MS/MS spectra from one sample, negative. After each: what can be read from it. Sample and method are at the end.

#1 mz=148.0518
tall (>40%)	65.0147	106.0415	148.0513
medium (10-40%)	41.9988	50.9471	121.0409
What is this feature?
Likely formula C7H7N3O ([M-H]-, ion C7H6N3O-). It comes off at 5 s. Collision energy 77.
Chance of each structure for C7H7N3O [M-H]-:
- 5,8-dihydro-3H-pyrido[2,3-d]pyrimidin-4-one, O=c1[nH]cnc2c1CC=CN2: 0.06
- 1-(2-oxopropyl)pyrazole-4-carbonitrile, CC(=O)Cn1cc(C#N)cn1: 0.04
- 1-acetyl-2-imino-3H-pyrrole-3-carbonitrile, CC(=O)N1C=CC(C#N)C1=N: 0.03
- 5-methyl-1H-pyrazolo[1,5-a]pyrimidin-7-one, Cc1cc(=O)n2[nH]ccc2n1: 0.03
- not listed: 0.84
Fragment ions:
- m/z 41.9988 CNO- (C6H6N2 lost)
- m/z 65.0147 C3HN2- (C4H5NO lost)
- m/z 106.0415 C5H4N3- (C2H2O lost)
- m/z 121.0409 C6H5N2O- (HCN lost)
- m/z 148.0513 C7H6N3O- (precursor)

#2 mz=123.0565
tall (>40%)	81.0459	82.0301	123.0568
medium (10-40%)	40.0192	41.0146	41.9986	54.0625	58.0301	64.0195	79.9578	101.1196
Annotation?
Likely formula C6H8N2O ([M-H]-, ion C6H7N2O-). It comes off at 5 s. Collision energy 77.
Chance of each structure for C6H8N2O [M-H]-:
- 2-methyl-4-methylidene-1H-pyrimidin-6-one, C=C1CC(=O)NC(C)=N1: 0.17
- N-[(E)-1-cyanoprop-1-en-2-yl]acetamide, CC(=O)NC(C)=CC#N: 0.17
- N-(2H-pyrrol-5-yl)acetamide, CC(=O)NC1=NCC=C1: 0.17
- not listed: 0.49
Fragment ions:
- m/z 40.0192 C2H2N- (C4H5NO lost)
- m/z 41.9986 CNO- (C5H7N lost)
- m/z 58.0301 C2H4NO- (C4H3N lost)
- m/z 64.0195 C4H2N- (C2H5NO lost)
- m/z 81.0459 C4H5N2- (C2H2O lost)
- m/z 82.0301 C4H4NO- (C2H3N lost)
- m/z 123.0568 C6H7N2O- (precursor)

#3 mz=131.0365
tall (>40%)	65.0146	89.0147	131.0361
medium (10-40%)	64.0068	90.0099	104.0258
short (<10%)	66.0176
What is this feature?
Ion formula C6H3N4-; adduct and structure open. Class: Organonitrogen compounds. It comes off at 9 s. Collision energy 77.
Fragment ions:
- m/z 64.0068 C3N2-•
- m/z 65.0146 C3HN2- (C3H2N2 lost)
- m/z 90.0099 C4N3- (C2H3N lost)
- m/z 131.0361 C6H3N4- (precursor)

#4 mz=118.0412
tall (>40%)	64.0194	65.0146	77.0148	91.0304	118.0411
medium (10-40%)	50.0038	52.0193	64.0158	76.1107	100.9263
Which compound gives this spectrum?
Ion formula C6H4N3-; adduct and structure open. It comes off at 12 s. Collision energy 77.
Fragment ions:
- m/z 50.0038 C3N- (C3H4N2 lost)
- m/z 52.0193 C3H2N- (C3H2N2 lost)
- m/z 64.0194 C4H2N- (C2H2N2 lost)
- m/z 65.0146 C3HN2- (C3H3N lost)
- m/z 77.0148 C4HN2- (C2H3N lost)
- m/z 91.0304 C5H3N2- (HCN lost)
- m/z 118.0411 C6H4N3- (precursor)

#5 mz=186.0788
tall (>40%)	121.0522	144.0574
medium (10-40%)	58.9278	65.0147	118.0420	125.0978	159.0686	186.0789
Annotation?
Likely formula C9H9N5 ([M-H]-, ion C9H8N5-). It comes off at 22 s. Collision energy 77.
Fragment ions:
- m/z 65.0147 C3HN2- (C6H7N3 lost)
- m/z 118.0420 C6H4N3- (C3H4N2 lost)
- m/z 121.0522 C5H5N4- (C4H3N lost)
- m/z 144.0574 C8H6N3- (CH2N2 lost)
- m/z 159.0686 C8H7N4- (HCN lost)
- m/z 186.0789 C9H8N5- (precursor)

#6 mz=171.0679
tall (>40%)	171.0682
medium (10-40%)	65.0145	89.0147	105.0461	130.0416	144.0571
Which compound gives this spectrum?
Ion formula C9H7N4-; adduct and structure open. It comes off at 33 s. Collision energy 77.
Fragment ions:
- m/z 65.0145 C3HN2- (C6H6N2 lost)
- m/z 105.0461 C6H5N2- (C3H2N2 lost)
- m/z 130.0416 C7H4N3- (C2H3N lost)
- m/z 144.0571 C8H6N3- (HCN lost)
- m/z 171.0682 C9H7N4- (precursor)

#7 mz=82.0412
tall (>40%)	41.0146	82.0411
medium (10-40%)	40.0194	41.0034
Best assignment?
Ion formula C3H4N3-; adduct and structure open. It comes off at 34 s. Collision energy 77.
Fragment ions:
- m/z 40.0194 C2H2N- (CH2N2 lost)
- m/z 82.0411 C3H4N3- (precursor)

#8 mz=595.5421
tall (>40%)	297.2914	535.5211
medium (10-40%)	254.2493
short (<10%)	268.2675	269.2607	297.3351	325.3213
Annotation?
Ion formula C36H71N2O4-; adduct and structure open. It comes off at 40 s. Collision energy 77.
Fragment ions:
- m/z 254.2493 C16H32NO-
- m/z 297.2914 C18H37N2O-
- m/z 535.5211 C34H67N2O2- (C2H4O2 lost)

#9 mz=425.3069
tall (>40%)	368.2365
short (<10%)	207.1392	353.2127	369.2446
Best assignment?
Likely formula C28H42O3 ([M-H]-, ion C28H41O3-). It comes off at 41 s. Collision energy 77.
Chance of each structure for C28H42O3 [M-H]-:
- CC(C)(C)c1cc(O)cc(C(C)(C)C)c1Oc1c(C(C)(C)C)cc(O)cc1C(C)(C)C: 0.11
- CC(C)(C)c1cc(Oc2cc(C(C)(C)C)c(O)c(C(C)(C)C)c2)cc(C(C)(C)C)c1O: 0.08
- CC(C)(C)c1cc(Oc2cc(C(C)(C)C)c(O)cc2C(C)(C)C)c(C(C)(C)C)cc1O: 0.04
- 3,5-dibutyl-4-(2,6-dibutyl-4-hydroxyphenoxy)phenol, CCCCc1cc(O)cc(CCCC)c1Oc1c(CCCC)cc(O)cc1CCCC: 0.04
- not listed: 0.73
Fragment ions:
- m/z 207.1392 C13H19O2-
- m/z 353.2127 C23H29O3- (C5H12 lost)
- m/z 368.2365 C24H32O3-•

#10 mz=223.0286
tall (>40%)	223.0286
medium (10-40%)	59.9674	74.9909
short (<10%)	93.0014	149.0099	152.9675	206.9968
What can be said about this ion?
Level 4: C7H11O6S-. It comes off at 41 s. Collision energy 77.
Fragment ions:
- m/z 74.9909 C2H3OS- (C5H8O5 lost)
- m/z 93.0014 C2H5O2S- (C5H6O4 lost)
- m/z 149.0099 C4H5O6- (C3H6S lost)
- m/z 206.9968 C6H7O6S- (CH4 lost)
- m/z 223.0286 C7H11O6S- (precursor)

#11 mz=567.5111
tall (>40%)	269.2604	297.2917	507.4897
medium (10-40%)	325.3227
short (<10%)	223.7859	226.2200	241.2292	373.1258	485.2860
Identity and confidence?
Ion formula C34H67N2O4-; adduct and structure open. It comes off at 41 s. Collision energy 77.
Fragment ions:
- m/z 241.2292 C14H29N2O-
- m/z 269.2604 C16H33N2O-
- m/z 297.2917 C18H37N2O-
- m/z 325.3227 C20H41N2O-
- m/z 507.4897 C32H63N2O2- (C2H4O2 lost)

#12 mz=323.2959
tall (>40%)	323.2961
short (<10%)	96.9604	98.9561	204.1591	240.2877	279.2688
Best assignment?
Likely formula C21H40O2 ([M-H]-, ion C21H39O2-). It comes off at 42 s. Collision energy 77.
Fragment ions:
- m/z 279.2688 C19H35O- (C2H4O lost)
- m/z 323.2961 C21H39O2- (precursor)

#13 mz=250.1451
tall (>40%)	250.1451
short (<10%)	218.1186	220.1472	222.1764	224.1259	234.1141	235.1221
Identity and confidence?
Ion formula C14H20NO3-; adduct and structure open. It comes off at 43 s. Collision energy 77.
Fragment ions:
- m/z 218.1186 C13H16NO2- (CH4O lost)
- m/z 234.1141 C13H16NO3- (CH4 lost)
- m/z 235.1221 C13H17NO3-•
- m/z 250.1451 C14H20NO3- (precursor)

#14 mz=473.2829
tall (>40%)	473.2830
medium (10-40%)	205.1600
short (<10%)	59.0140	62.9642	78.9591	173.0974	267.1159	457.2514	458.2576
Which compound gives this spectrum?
Likely formula C28H43O4P ([M-H]-, ion C28H42O4P-). It comes off at 43 s. Collision energy 77.
Chance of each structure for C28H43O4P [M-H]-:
- bis(2,4-ditert-butylphenyl) hydrogen phosphate, CC(C)(C)c1ccc(OP(=O)(O)Oc2ccc(C(C)(C)C)cc2C(C)(C)C)c(C(C)(C)C)c1: 0.46
- bis(3,5-ditert-butyl-4-hydroxyphenyl)phosphinic acid, CC(C)(C)c1cc(P(=O)(O)c2cc(C(C)(C)C)c(O)c(C(C)(C)C)c2)cc(C(C)(C)C)c1O: 0.09
- CC(C)(C)CC(C)(C)c1ccc(OP(=O)(O)Oc2ccc(C(C)(C)CC(C)(C)C)cc2)cc1: 0.06
- bis(3,5-ditert-butylphenyl) hydrogen phosphate, CC(C)(C)c1cc(OP(=O)(O)Oc2cc(C(C)(C)C)cc(C(C)(C)C)c2)cc(C(C)(C)C)c1: 0.03
- not listed: 0.36
Fragment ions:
- m/z 78.9591 O3P-
- m/z 173.0974 C12H13O-
- m/z 205.1600 C14H21O-
- m/z 267.1159 C14H20O3P-
- m/z 457.2514 C27H38O4P- (CH4 lost)
- m/z 473.2830 C28H42O4P- (precursor)

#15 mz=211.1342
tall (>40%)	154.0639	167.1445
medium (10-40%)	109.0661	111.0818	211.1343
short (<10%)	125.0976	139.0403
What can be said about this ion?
Likely formula C12H20O3 ([M-H]-, ion C12H19O3-). It comes off at 44 s. Collision energy 77.
Chance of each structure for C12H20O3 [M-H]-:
- 2-tert-butyl-5,5-dimethyl-4-oxohex-2-enoic acid, CC(C)(C)C(=O)C=C(C(=O)O)C(C)(C)C: 0.06
- 3,3-bis(2-methylpropyl)oxolane-2,5-dione, CC(C)CC1(CC(C)C)CC(=O)OC1=O: 0.06
- 3,5-ditert-butyl-5-hydroxyfuran-2-one, CC(C)(C)C1=CC(O)(C(C)(C)C)OC1=O: 0.06
- 3,4-ditert-butyloxolane-2,5-dione, CC(C)(C)C1C(=O)OC(=O)C1C(C)(C)C: 0.03
- not listed: 0.79
Fragment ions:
- m/z 109.0661 C7H9O- (C5H10O2 lost)
- m/z 111.0818 C7H11O- (C5H8O2 lost)
- m/z 125.0976 C8H13O- (C4H6O2 lost)
- m/z 139.0403 C7H7O3- (C5H12 lost)
- m/z 154.0639 C8H10O3-•
- m/z 167.1445 C11H19O- (CO2 lost)
- m/z 211.1343 C12H19O3- (precursor)

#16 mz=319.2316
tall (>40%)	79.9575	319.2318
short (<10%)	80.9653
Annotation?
Likely formula C17H36O3S ([M-H]-, ion C17H35O3S-). It comes off at 45 s. Collision energy 77.
Chance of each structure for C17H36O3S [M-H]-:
- heptadecane-1-sulfonic acid, CCCCCCCCCCCCCCCCCS(=O)(=O)O: 0.10
- not listed: 0.90
Fragment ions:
- m/z 80.9653 HO3S-
- m/z 319.2318 C17H35O3S- (precursor)

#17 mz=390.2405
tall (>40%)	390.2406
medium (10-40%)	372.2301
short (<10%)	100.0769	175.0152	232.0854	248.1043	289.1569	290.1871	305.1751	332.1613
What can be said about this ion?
Likely formula C21H33N3O4 ([M-H]-, ion C21H32N3O4-). It comes off at 45 s. Collision energy 77.
Chance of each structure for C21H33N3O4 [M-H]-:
- CC(C)(C)C(=O)Nc1cc(NC(=O)C(C)(C)C)c(O)c(NC(=O)C(C)(C)C)c1 (in silico): 0.14
- CC(C)(C)NC(=O)c1cc(NC(=O)C(C)(C)C)c(O)c(NC(=O)C(C)(C)C)c1: 0.06
- CC(C)(C)NC(=O)c1cc(NC(=O)C(C)(C)C)cc(NC(=O)C(C)(C)C)c1O: 0.03
- not listed: 0.77
Fragment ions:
- m/z 100.0769 C5H10NO-
- m/z 232.0854 C12H12N2O3-•
- m/z 248.1043 C12H14N3O3- (C9H18O lost)
- m/z 289.1569 C16H21N2O3- (C5H11NO lost)
- m/z 290.1871 C16H24N3O2- (C5H8O2 lost)
- m/z 332.1613 C17H22N3O4- (C4H10 lost)
- m/z 372.2301 C21H30N3O3- (H2O lost)
- m/z 390.2406 C21H32N3O4- (precursor)

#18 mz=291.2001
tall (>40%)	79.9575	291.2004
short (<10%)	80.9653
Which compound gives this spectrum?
Likely formula C15H32O3S ([M-H]-, ion C15H31O3S-). It comes off at 45 s. Collision energy 77.
Chance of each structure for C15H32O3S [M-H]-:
- pentadecane-1-sulfonic acid, CCCCCCCCCCCCCCCS(=O)(=O)O: 0.30
- pentadecane-4-sulfonic acid, CCCCCCCCCCCC(CCC)S(=O)(=O)O: 0.03
- not listed: 0.67
Fragment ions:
- m/z 80.9653 HO3S-
- m/z 291.2004 C15H31O3S- (precursor)

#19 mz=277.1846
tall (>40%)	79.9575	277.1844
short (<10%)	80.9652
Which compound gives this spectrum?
Likely formula C14H30O3S ([M-H]-, ion C14H29O3S-). Class: Organic sulfonic acids and derivatives. It comes off at 47 s. Collision energy 77.
Chance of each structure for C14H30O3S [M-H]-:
- tetradecane-1-sulfonic acid, CCCCCCCCCCCCCCS(=O)(=O)O: 0.46
- tetradecane-6-sulfonic acid, CCCCCCCCC(CCCCC)S(=O)(=O)O: 0.03
- tetradecane-5-sulfonic acid, CCCCCCCCCC(CCCC)S(=O)(=O)O: 0.03
- not listed: 0.48

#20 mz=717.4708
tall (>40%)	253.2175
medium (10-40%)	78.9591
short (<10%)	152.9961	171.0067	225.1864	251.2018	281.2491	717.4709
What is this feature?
phosphatidylglycerol (or its isomer BMP); PG 16:1_16:1; C38H71O10P; [M-H]-. It comes off at 49 s. Collision energy 77.
Fragment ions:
- m/z 78.9591 O3P-
- m/z 152.9961 C3H6O5P-
- m/z 253.2175 C16H29O2-
- m/z 717.4709 C38H70O10P- (precursor)

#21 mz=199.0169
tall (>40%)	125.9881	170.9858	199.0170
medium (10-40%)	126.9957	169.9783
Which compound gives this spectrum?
Likely formula C9H9ClO3 ([M-H]-, ion C9H8ClO3-). It comes off at 49 s. Collision energy 77.
Fragment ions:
- m/z 125.9881 C6H3ClO-•
- m/z 126.9957 C6H4ClO- (C3H4O2 lost)
- m/z 169.9783 C7H3ClO3-•
- m/z 170.9858 C7H4ClO3- (C2H4 lost)
- m/z 199.0170 C9H8ClO3- (precursor)

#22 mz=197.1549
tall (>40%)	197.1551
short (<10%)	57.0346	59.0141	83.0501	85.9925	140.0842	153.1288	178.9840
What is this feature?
Ion formula C12H21O2-; adduct and structure open. It comes off at 50 s. Collision energy 77.
Fragment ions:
- m/z 57.0346 C3H5O- (C9H16O lost)
- m/z 59.0141 C2H3O2- (C10H18 lost)
- m/z 83.0501 C5H7O- (C7H14O lost)
- m/z 153.1288 C10H17O- (C2H4O lost)
- m/z 197.1551 C12H21O2- (precursor)

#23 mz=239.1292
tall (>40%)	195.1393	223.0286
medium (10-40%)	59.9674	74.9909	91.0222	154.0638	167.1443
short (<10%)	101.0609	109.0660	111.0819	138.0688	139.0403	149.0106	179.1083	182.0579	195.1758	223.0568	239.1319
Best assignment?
Likely formula C13H20O4 ([M-H]-, ion C13H19O4-). It comes off at 51 s. Collision energy 77.
Chance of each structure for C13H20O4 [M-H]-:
- CC(C)CC(=O)C1=C(O)C(CC(C)C)OC1=O: 0.20
- not listed: 0.80
Fragment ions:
- m/z 101.0609 C5H9O2- (C8H10O2 lost)
- m/z 109.0660 C7H9O- (C6H10O3 lost)
- m/z 111.0819 C7H11O- (C6H8O3 lost)
- m/z 139.0403 C7H7O3- (C6H12O lost)
- m/z 154.0638 C8H10O3-•
- m/z 167.1443 C11H19O- (C2O3 lost)
- m/z 179.1083 C11H15O2- (C2H4O2 lost)
- m/z 195.1393 C12H19O2- (CO2 lost)
- m/z 239.1319 C13H19O4- (precursor)

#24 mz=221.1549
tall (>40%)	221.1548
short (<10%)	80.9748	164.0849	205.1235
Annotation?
Ion formula C14H21O2-; adduct and structure open. May be an in-source fragment. It comes off at 52 s. Collision energy 77.
Fragment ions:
- m/z 164.0849 C10H12O2-•
- m/z 205.1235 C13H17O2- (CH4 lost)
- m/z 221.1548 C14H21O2- (precursor)

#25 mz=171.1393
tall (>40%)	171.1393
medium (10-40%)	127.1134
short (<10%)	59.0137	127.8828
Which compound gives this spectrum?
Likely formula C10H20O2 ([M-H]-, ion C10H19O2-). It comes off at 56 s. Collision energy 77.
Chance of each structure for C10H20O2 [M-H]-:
- CCCCCC(CC)OC(C)=O: 0.11
- not listed: 0.89
Fragment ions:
- m/z 59.0137 C2H3O2- (C8H16 lost)
- m/z 127.1134 C8H15O- (C2H4O lost)
- m/z 171.1393 C10H19O2- (precursor)

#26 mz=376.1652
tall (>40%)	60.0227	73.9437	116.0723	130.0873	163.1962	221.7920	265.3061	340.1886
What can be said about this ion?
Likely formula C16H27N3O5 ([M+Cl]-, ion C16H27ClN3O5-). Another ion of the same compound would help confirm this. It comes off at 66 s. Collision energy 77.
Fragment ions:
- m/z 116.0723 C5H10NO2-
- m/z 130.0873 C6H12NO2-
- m/z 340.1886 C16H26N3O5- (HCl lost)

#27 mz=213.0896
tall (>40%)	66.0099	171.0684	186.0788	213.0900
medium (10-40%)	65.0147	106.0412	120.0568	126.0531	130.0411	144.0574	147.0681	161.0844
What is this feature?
Likely formula C10H10N6 ([M-H]-, ion C10H9N6-). It comes off at 80 s. Collision energy 77.
Fragment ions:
- m/z 65.0147 C3HN2- (C7H8N4 lost)
- m/z 106.0412 C5H4N3- (C5H5N3 lost)
- m/z 120.0568 C6H6N3- (C4H3N3 lost)
- m/z 130.0411 C7H4N3- (C3H5N3 lost)
- m/z 144.0574 C8H6N3- (C2H3N3 lost)
- m/z 147.0681 C7H7N4- (C3H2N2 lost)
- m/z 171.0684 C9H7N4- (CH2N2 lost)
- m/z 186.0788 C9H8N5- (HCN lost)
- m/z 213.0900 C10H9N6- (precursor)

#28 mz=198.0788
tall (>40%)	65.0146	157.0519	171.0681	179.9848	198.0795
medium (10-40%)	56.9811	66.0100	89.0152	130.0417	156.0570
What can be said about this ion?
Likely formula C10H9N5 ([M-H]-, ion C10H8N5-). It comes off at 80 s. Collision energy 77.
Fragment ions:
- m/z 65.0146 C3HN2- (C7H7N3 lost)
- m/z 130.0417 C7H4N3- (C3H4N2 lost)
- m/z 156.0570 C9H6N3- (CH2N2 lost)
- m/z 157.0519 C8H5N4- (C2H3N lost)
- m/z 171.0681 C9H7N4- (HCN lost)
- m/z 198.0795 C10H8N5- (precursor)

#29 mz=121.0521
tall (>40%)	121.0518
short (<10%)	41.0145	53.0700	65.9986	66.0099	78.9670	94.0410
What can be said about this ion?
Ion formula C5H5N4-; adduct and structure open. It comes off at 83 s. Collision energy 77.
Fragment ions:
- m/z 94.0410 C4H4N3- (HCN lost)
- m/z 121.0518 C5H5N4- (precursor)

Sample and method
Mass spectrometer: Thermo Orbitrap Exploris 240
Run type: pooled QC
Run details: material: Bacterial cells
Study: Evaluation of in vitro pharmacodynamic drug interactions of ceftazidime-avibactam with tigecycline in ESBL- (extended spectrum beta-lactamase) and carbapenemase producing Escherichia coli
